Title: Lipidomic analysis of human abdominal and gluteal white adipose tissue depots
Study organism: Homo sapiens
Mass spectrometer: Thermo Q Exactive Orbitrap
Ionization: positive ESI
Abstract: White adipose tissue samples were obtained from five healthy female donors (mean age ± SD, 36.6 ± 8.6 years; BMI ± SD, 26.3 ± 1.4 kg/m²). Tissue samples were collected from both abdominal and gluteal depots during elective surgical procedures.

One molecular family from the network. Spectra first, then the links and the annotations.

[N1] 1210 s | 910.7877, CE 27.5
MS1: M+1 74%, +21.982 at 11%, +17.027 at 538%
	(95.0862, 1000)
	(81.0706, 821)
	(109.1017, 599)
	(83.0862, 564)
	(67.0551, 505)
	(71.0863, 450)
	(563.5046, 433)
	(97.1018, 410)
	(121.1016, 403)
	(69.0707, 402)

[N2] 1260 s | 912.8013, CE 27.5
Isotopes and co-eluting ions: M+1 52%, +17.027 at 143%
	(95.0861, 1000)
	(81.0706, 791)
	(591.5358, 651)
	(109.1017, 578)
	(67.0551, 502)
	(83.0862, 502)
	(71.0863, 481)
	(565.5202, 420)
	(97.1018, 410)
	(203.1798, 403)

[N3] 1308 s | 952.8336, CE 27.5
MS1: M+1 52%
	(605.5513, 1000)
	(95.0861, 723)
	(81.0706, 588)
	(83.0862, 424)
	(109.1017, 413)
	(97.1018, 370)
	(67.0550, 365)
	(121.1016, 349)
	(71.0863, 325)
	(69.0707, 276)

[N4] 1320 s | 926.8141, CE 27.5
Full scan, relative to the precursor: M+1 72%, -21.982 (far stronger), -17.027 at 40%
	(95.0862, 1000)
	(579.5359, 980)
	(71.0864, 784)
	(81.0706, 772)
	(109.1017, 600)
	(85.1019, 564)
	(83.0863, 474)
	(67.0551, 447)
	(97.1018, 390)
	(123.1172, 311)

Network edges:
N2 vs N1: delta m/z 2.0136, +H2
N4 vs N2: delta m/z 14.0129, +CH2
N3 vs N4: delta m/z 26.0195, +C2H2

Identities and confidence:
N2: Lipid: TG 55:5 (C58H102O6, [M+NH4]+). Sum composition; the individual chains are not resolved.
N1: Best ion formula, uncertain: C58H104NO6+.
N4: C59H108NO6+; most likely C59H104O6 as [M+NH4]+. No structure assigned. Class: Glycerolipids.
N3: Main product ions: 605.5513 C39H73O4+, 95.0861 C7H11+. Level 3: TG 58:6 | C61H106O6 | [M+NH4]+. Only the total of carbons and double bonds is known.
